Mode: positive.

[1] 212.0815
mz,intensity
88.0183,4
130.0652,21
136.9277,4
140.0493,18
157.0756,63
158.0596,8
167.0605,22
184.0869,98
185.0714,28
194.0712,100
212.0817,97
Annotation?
Likely formula C12H9N3O ([M+H]+, ion C12H10N3O+).
Fragment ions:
m/z 130.0652 C9H8N+ (loss of C3H2N2O)
m/z 140.0493 C10H6N+ (loss of C2H4N2O)
m/z 157.0756 C10H9N2+ (loss of C2HNO)
m/z 158.0596 C10H8NO+ (loss of C2H2N2)
m/z 167.0605 C11H7N2+ (loss of CH3NO)
m/z 184.0869 C11H10N3+ (loss of CO)
m/z 185.0714 C11H9N2O+ (loss of HCN)
m/z 194.0712 C12H8N3+ (loss of H2O)
m/z 212.0817 precursor
Candidates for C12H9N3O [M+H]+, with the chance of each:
0.11 3-(1H-imidazol-5-ylmethylidene)-1H-indol-2-one, O=C1Nc2ccccc2C1=Cc1cnc[nH]1
0.09 Milrinone, Cc1nc(O)c(C#N)cc1-c1ccncc1
0.80 something else

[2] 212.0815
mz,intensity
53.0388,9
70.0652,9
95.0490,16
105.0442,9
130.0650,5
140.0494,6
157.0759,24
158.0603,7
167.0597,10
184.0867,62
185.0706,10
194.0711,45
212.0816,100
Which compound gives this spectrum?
Likely formula C12H9N3O ([M+H]+, ion C12H10N3O+).
Fragment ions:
m/z 53.0388 C4H5+
m/z 95.0490 C6H7O+
m/z 105.0442 C6H5N2+
m/z 130.0650 C9H8N+ (loss of C3H2N2O)
m/z 140.0494 C10H6N+ (loss of C2H4N2O)
m/z 157.0759 C10H9N2+ (loss of C2HNO)
m/z 158.0603 C10H8NO+ (loss of C2H2N2)
m/z 167.0597 C11H7N2+ (loss of CH3NO)
m/z 184.0867 C11H10N3+ (loss of CO)
m/z 185.0706 C11H9N2O+ (loss of HCN)
m/z 194.0711 C12H8N3+ (loss of H2O)
m/z 212.0816 precursor
Candidates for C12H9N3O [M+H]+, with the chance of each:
0.11 3-(1H-imidazol-5-ylmethylidene)-1H-indol-2-one, O=C1Nc2ccccc2C1=Cc1cnc[nH]1
0.09 Milrinone, Cc1nc(O)c(C#N)cc1-c1ccncc1
0.80 something else

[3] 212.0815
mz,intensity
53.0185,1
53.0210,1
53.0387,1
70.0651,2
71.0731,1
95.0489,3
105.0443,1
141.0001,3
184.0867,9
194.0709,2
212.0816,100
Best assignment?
Likely formula C12H9N3O ([M+H]+, ion C12H10N3O+).
Fragment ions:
m/z 53.0387 C4H5+
m/z 95.0489 C6H7O+
m/z 105.0443 C6H5N2+
m/z 184.0867 C11H10N3+ (loss of CO)
m/z 194.0709 C12H8N3+ (loss of H2O)
m/z 212.0816 precursor
Candidates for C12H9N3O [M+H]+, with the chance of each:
0.27 3-(1H-imidazol-5-ylmethylidene)-1H-indol-2-one, O=C1Nc2ccccc2C1=Cc1cnc[nH]1
0.05 5,11-dihydropyrido[2,3-b][1,4]benzodiazepin-6-one, O=C1Nc2cccnc2Nc2ccccc21
0.05 O=C1Nc2cnccc2C1=Cc1ccc[nH]1
0.63 something else

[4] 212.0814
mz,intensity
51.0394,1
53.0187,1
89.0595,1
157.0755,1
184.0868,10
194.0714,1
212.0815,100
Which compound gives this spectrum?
Likely formula C12H9N3O ([M+H]+, ion C12H10N3O+).
Fragment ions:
m/z 157.0755 C10H9N2+ (loss of C2HNO)
m/z 184.0868 C11H10N3+ (loss of CO)
m/z 194.0714 C12H8N3+ (loss of H2O)
m/z 212.0815 precursor
Candidates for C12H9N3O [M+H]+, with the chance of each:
0.21 3-(1H-imidazol-5-ylmethylidene)-1H-indol-2-one, O=C1Nc2ccccc2C1=Cc1cnc[nH]1
0.19 Milrinone, Cc1nc(O)c(C#N)cc1-c1ccncc1
0.06 O=C1Nc2cnccc2C1=Cc1ccc[nH]1
0.54 something else

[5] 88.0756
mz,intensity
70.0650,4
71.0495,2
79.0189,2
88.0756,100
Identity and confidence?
Ion formula C4H10NO+; adduct and structure open.
Fragment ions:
m/z 70.0650 C4H8N+ (loss of H2O)
m/z 71.0495 C4H7O+ (loss of NH3)
m/z 88.0756 precursor
Candidates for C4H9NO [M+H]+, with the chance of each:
0.26 2-aminobut-3-en-2-ol, C=CC(C)(N)O
0.11 1-aminocyclobutan-1-ol, NC1(O)CCC1
0.10 1-amino-2-methylcyclopropan-1-ol, CC1CC1(N)O
0.53 something else

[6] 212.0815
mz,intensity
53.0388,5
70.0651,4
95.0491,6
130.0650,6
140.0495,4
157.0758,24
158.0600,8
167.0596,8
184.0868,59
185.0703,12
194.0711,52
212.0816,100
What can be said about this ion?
Likely formula C12H9N3O ([M+H]+, ion C12H10N3O+).
Fragment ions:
m/z 53.0388 C4H5+
m/z 95.0491 C6H7O+
m/z 130.0650 C9H8N+ (loss of C3H2N2O)
m/z 140.0495 C10H6N+ (loss of C2H4N2O)
m/z 157.0758 C10H9N2+ (loss of C2HNO)
m/z 158.0600 C10H8NO+ (loss of C2H2N2)
m/z 167.0596 C11H7N2+ (loss of CH3NO)
m/z 184.0868 C11H10N3+ (loss of CO)
m/z 185.0703 C11H9N2O+ (loss of HCN)
m/z 194.0711 C12H8N3+ (loss of H2O)
m/z 212.0816 precursor
Candidates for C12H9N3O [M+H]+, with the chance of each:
0.11 3-(1H-imidazol-5-ylmethylidene)-1H-indol-2-one, O=C1Nc2ccccc2C1=Cc1cnc[nH]1
0.09 Milrinone, Cc1nc(O)c(C#N)cc1-c1ccncc1
0.80 something else

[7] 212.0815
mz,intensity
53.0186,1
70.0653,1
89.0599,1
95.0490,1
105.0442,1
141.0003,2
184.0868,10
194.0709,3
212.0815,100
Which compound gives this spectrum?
Likely formula C12H9N3O ([M+H]+, ion C12H10N3O+).
Fragment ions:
m/z 95.0490 C6H7O+
m/z 105.0442 C6H5N2+
m/z 184.0868 C11H10N3+ (loss of CO)
m/z 194.0709 C12H8N3+ (loss of H2O)
m/z 212.0815 precursor
Candidates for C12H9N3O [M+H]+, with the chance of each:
0.21 3-(1H-imidazol-5-ylmethylidene)-1H-indol-2-one, O=C1Nc2ccccc2C1=Cc1cnc[nH]1
0.19 Milrinone, Cc1nc(O)c(C#N)cc1-c1ccncc1
0.06 O=C1Nc2cnccc2C1=Cc1ccc[nH]1
0.54 something else

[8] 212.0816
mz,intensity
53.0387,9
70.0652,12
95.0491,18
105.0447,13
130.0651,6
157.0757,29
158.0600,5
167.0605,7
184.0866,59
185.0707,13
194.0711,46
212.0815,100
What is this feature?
Likely formula C12H9N3O ([M+H]+, ion C12H10N3O+).
Fragment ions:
m/z 53.0387 C4H5+
m/z 95.0491 C6H7O+
m/z 105.0447 C6H5N2+
m/z 130.0651 C9H8N+ (loss of C3H2N2O)
m/z 157.0757 C10H9N2+ (loss of C2HNO)
m/z 158.0600 C10H8NO+ (loss of C2H2N2)
m/z 167.0605 C11H7N2+ (loss of CH3NO)
m/z 184.0866 C11H10N3+ (loss of CO)
m/z 185.0707 C11H9N2O+ (loss of HCN)
m/z 194.0711 C12H8N3+ (loss of H2O)
m/z 212.0815 precursor
Candidates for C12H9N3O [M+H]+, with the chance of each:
0.11 3-(1H-imidazol-5-ylmethylidene)-1H-indol-2-one, O=C1Nc2ccccc2C1=Cc1cnc[nH]1
0.09 Milrinone, Cc1nc(O)c(C#N)cc1-c1ccncc1
0.80 something else

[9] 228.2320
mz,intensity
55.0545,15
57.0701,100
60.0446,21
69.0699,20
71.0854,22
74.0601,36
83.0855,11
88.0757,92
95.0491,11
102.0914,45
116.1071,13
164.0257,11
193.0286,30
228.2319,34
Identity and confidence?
[M+H]+ of C14H29NO: Tetradecanamide, CCCCCCCCCCCCCC(N)=O, or an isomer much like it.
Fragment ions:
m/z 55.0545 C4H7+
m/z 57.0701 C4H9+
m/z 60.0446 C2H6NO+
m/z 69.0699 C5H9+
m/z 71.0854 C5H11+
m/z 74.0601 C3H8NO+
m/z 83.0855 C6H11+
m/z 88.0757 C4H10NO+
m/z 102.0914 C5H12NO+
m/z 116.1071 C6H14NO+
m/z 228.2319 precursor
Candidates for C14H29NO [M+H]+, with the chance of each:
0.90 Tetradecanamide, CCCCCCCCCCCCCC(N)=O
0.10 something else

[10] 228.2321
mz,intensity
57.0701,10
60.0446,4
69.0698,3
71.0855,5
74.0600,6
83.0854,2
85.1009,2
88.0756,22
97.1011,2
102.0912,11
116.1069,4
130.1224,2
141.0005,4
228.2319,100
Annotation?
[M+H]+ of C14H29NO: Tetradecanamide, CCCCCCCCCCCCCC(N)=O, or an isomer much like it.
Fragment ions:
m/z 57.0701 C4H9+
m/z 60.0446 C2H6NO+
m/z 69.0698 C5H9+
m/z 71.0855 C5H11+
m/z 74.0600 C3H8NO+
m/z 83.0854 C6H11+
m/z 85.1009 C6H13+
m/z 88.0756 C4H10NO+
m/z 97.1011 C7H13+
m/z 102.0912 C5H12NO+
m/z 116.1069 C6H14NO+
m/z 130.1224 C7H16NO+ (loss of C7H14)
m/z 228.2319 precursor
Candidates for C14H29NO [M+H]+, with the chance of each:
0.92 Tetradecanamide, CCCCCCCCCCCCCC(N)=O
0.08 something else

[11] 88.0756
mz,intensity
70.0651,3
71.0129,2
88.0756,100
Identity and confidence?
Ion formula C4H10NO+; adduct and structure open. May be an in-source fragment.
Fragment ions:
m/z 70.0651 C4H8N+ (loss of H2O)
m/z 88.0756 precursor

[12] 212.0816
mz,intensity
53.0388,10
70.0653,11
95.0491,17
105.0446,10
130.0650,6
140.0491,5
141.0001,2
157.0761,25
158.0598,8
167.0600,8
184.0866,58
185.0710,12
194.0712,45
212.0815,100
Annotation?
Likely formula C12H9N3O ([M+H]+, ion C12H10N3O+).
Fragment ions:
m/z 53.0388 C4H5+
m/z 95.0491 C6H7O+
m/z 105.0446 C6H5N2+
m/z 130.0650 C9H8N+ (loss of C3H2N2O)
m/z 140.0491 C10H6N+ (loss of C2H4N2O)
m/z 157.0761 C10H9N2+ (loss of C2HNO)
m/z 158.0598 C10H8NO+ (loss of C2H2N2)
m/z 167.0600 C11H7N2+ (loss of CH3NO)
m/z 184.0866 C11H10N3+ (loss of CO)
m/z 185.0710 C11H9N2O+ (loss of HCN)
m/z 194.0712 C12H8N3+ (loss of H2O)
m/z 212.0815 precursor
Candidates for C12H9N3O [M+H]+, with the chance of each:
0.11 3-(1H-imidazol-5-ylmethylidene)-1H-indol-2-one, O=C1Nc2ccccc2C1=Cc1cnc[nH]1
0.09 Milrinone, Cc1nc(O)c(C#N)cc1-c1ccncc1
0.80 something else

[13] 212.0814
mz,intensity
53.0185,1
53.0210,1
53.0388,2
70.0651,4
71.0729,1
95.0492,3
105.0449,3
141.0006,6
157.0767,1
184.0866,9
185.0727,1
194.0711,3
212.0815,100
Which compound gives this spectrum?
Likely formula C12H9N3O ([M+H]+, ion C12H10N3O+).
Fragment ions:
m/z 53.0388 C4H5+
m/z 95.0492 C6H7O+
m/z 105.0449 C6H5N2+
m/z 157.0767 C10H9N2+ (loss of C2HNO)
m/z 184.0866 C11H10N3+ (loss of CO)
m/z 194.0711 C12H8N3+ (loss of H2O)
m/z 212.0815 precursor
Candidates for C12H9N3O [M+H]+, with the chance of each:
0.27 3-(1H-imidazol-5-ylmethylidene)-1H-indol-2-one, O=C1Nc2ccccc2C1=Cc1cnc[nH]1
0.05 5,11-dihydropyrido[2,3-b][1,4]benzodiazepin-6-one, O=C1Nc2cccnc2Nc2ccccc21
0.05 O=C1Nc2cnccc2C1=Cc1ccc[nH]1
0.63 something else

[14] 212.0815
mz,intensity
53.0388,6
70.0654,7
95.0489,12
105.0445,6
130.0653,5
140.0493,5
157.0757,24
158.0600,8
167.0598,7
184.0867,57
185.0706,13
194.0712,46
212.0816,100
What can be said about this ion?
Likely formula C12H9N3O ([M+H]+, ion C12H10N3O+).
Fragment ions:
m/z 53.0388 C4H5+
m/z 95.0489 C6H7O+
m/z 105.0445 C6H5N2+
m/z 130.0653 C9H8N+ (loss of C3H2N2O)
m/z 140.0493 C10H6N+ (loss of C2H4N2O)
m/z 157.0757 C10H9N2+ (loss of C2HNO)
m/z 158.0600 C10H8NO+ (loss of C2H2N2)
m/z 167.0598 C11H7N2+ (loss of CH3NO)
m/z 184.0867 C11H10N3+ (loss of CO)
m/z 185.0706 C11H9N2O+ (loss of HCN)
m/z 194.0712 C12H8N3+ (loss of H2O)
m/z 212.0816 precursor
Candidates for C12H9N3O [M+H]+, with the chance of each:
0.11 3-(1H-imidazol-5-ylmethylidene)-1H-indol-2-one, O=C1Nc2ccccc2C1=Cc1cnc[nH]1
0.09 Milrinone, Cc1nc(O)c(C#N)cc1-c1ccncc1
0.80 something else

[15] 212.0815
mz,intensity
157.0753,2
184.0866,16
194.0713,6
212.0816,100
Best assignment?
Likely formula C12H9N3O ([M+H]+, ion C12H10N3O+).
Fragment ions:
m/z 157.0753 C10H9N2+ (loss of C2HNO)
m/z 184.0866 C11H10N3+ (loss of CO)
m/z 194.0713 C12H8N3+ (loss of H2O)
m/z 212.0816 precursor
Candidates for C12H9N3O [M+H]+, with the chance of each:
0.21 3-(1H-imidazol-5-ylmethylidene)-1H-indol-2-one, O=C1Nc2ccccc2C1=Cc1cnc[nH]1
0.19 Milrinone, Cc1nc(O)c(C#N)cc1-c1ccncc1
0.06 O=C1Nc2cnccc2C1=Cc1ccc[nH]1
0.54 something else

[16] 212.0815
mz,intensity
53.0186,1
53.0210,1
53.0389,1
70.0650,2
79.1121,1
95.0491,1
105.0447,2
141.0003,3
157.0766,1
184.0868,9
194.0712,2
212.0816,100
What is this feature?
Likely formula C12H9N3O ([M+H]+, ion C12H10N3O+).
Fragment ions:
m/z 53.0389 C4H5+
m/z 95.0491 C6H7O+
m/z 105.0447 C6H5N2+
m/z 157.0766 C10H9N2+ (loss of C2HNO)
m/z 184.0868 C11H10N3+ (loss of CO)
m/z 194.0712 C12H8N3+ (loss of H2O)
m/z 212.0816 precursor
Candidates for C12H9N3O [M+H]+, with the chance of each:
0.27 3-(1H-imidazol-5-ylmethylidene)-1H-indol-2-one, O=C1Nc2ccccc2C1=Cc1cnc[nH]1
0.05 5,11-dihydropyrido[2,3-b][1,4]benzodiazepin-6-one, O=C1Nc2cccnc2Nc2ccccc21
0.05 O=C1Nc2cnccc2C1=Cc1ccc[nH]1
0.63 something else

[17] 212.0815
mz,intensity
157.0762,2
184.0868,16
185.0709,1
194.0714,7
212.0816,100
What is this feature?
Likely formula C12H9N3O ([M+H]+, ion C12H10N3O+).
Fragment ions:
m/z 157.0762 C10H9N2+ (loss of C2HNO)
m/z 184.0868 C11H10N3+ (loss of CO)
m/z 185.0709 C11H9N2O+ (loss of HCN)
m/z 194.0714 C12H8N3+ (loss of H2O)
m/z 212.0816 precursor
Candidates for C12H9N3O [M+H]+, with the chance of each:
0.21 3-(1H-imidazol-5-ylmethylidene)-1H-indol-2-one, O=C1Nc2ccccc2C1=Cc1cnc[nH]1
0.19 Milrinone, Cc1nc(O)c(C#N)cc1-c1ccncc1
0.06 O=C1Nc2cnccc2C1=Cc1ccc[nH]1
0.54 something else

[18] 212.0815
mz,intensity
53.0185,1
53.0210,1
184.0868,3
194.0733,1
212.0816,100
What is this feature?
Likely formula C12H9N3O ([M+H]+, ion C12H10N3O+).
Fragment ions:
m/z 184.0868 C11H10N3+ (loss of CO)
m/z 212.0816 precursor
Candidates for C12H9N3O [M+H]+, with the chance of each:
0.21 3-(1H-imidazol-5-ylmethylidene)-1H-indol-2-one, O=C1Nc2ccccc2C1=Cc1cnc[nH]1
0.19 Milrinone, Cc1nc(O)c(C#N)cc1-c1ccncc1
0.06 O=C1Nc2cnccc2C1=Cc1ccc[nH]1
0.54 something else
